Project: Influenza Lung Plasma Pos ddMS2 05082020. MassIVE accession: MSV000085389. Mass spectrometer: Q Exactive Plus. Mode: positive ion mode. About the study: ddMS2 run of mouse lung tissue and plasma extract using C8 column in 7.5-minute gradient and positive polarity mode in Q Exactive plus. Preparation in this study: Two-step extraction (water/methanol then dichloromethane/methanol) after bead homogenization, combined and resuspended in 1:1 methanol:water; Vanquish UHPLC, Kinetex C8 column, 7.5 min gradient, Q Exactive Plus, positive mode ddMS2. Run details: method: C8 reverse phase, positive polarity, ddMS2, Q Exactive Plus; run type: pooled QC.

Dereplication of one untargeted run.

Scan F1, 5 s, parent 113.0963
{"ms2": [[69.0342,1000,"C4H5O+"],[67.0550,573,"C5H7+"],[95.0861,539,"C7H11+"],[71.0499,180,"C4H7O+"],[95.0498,161],[69.0707,129,"C5H9+"],[57.0343,116,"C3H5O+"],[113.0964,86,"C7H13O+ precursor"],[65.0391,64,"C5H5+"],[93.0703,45],[68.0505,44],[55.0552,43,"C4H7+"],[85.0656,36]]}
Annotation: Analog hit: Isophorone | CC1=CC(=O)CC(C)(C)C1 | [M+H]+ | delta -26.0157 | -C2H2. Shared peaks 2, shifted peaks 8. So [M+H]+ of C7H12O. Suggests C2H2 fewer. The link is tentative.

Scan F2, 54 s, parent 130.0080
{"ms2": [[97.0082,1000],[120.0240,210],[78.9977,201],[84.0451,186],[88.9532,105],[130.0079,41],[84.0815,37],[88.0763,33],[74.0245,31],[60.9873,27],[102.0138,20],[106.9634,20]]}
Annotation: Unknown.

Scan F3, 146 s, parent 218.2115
{"ms2": [[218.2116,1000,"C12H28NO2+ precursor"],[88.0763,130],[176.9722,113],[70.0659,87],[106.0867,66],[200.2013,58,"C12H26NO+"],[128.9510,52],[57.0707,44,"C4H9+"],[141.0296,41],[102.0918,32],[71.0862,31,"C5H11+"],[194.9824,30],[55.9352,25],[146.9616,23],[131.0495,13],[194.9435,12],[135.9455,10],[88.9688,9],[174.1860,9,"C10H24NO+"],[169.9769,7],[153.9372,7],[58.0659,6],[90.9482,5]]}
Annotation: The ion is C12H28NO2+. Likely class: Fatty Acyls. Estimated probability 1.00.

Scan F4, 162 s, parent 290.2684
{"ms2": [[290.2690,1000,"C16H36NO3+ precursor"],[242.2480,322,"C15H32NO+"],[88.0763,286,"C4H10NO+"],[74.0607,87,"C3H8NO+"],[56.0503,79,"C3H6N+"],[57.0707,74,"C4H9+"],[118.0867,52,"C5H12NO2+"],[122.0816,51,"C4H12NO3+"],[58.0660,49,"C3H8N+"],[71.0863,36,"C5H11+"],[272.2585,20,"C16H34NO2+"],[60.0452,20,"C2H6NO+"],[85.1019,14,"C6H13+"],[106.0867,14,"C4H12NO2+"],[86.0609,13],[70.0658,11],[70.0860,8],[104.0709,8],[107.0902,7]]}
Annotation: The ion is C16H36NO3+. Likely class: Organonitrogen compounds. Estimated probability 0.99.

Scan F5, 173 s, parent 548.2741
{"ms2": [[505.2332,1000,"C25H39NaO7P+"],[548.2758,506,"C27H44NNaO7P+ precursor"],[120.9665,239],[487.2227,205,"C25H37NaO6P+"],[91.0549,147,"C7H7+"],[104.1075,144,"C5H14NO+"],[67.0550,135,"C5H7+"],[164.0085,134,"C2H8NNaO4P+"],[184.0737,124],[79.0549,121,"C6H7+"],[86.0970,106,"C5H12N+"],[407.2560,91],[93.0704,87,"C7H9+"],[81.0704,78,"C6H9+"],[195.0033,77,"C3H9NaO6P+"],[105.0703,74,"C8H9+"],[95.0860,63,"C7H11+"],[425.2672,53],[385.2752,47,"C25H37O3+"],[131.0857,41,"C10H11+"],[107.0862,39],[117.0703,37],[119.0860,37],[176.9928,34],[125.0005,33],[520.3412,32],[145.9980,30],[60.0816,29]]}
Annotation: The ion is C27H44NNaO7P+. Likely class: Glycerophospholipids. Estimated probability 0.94.
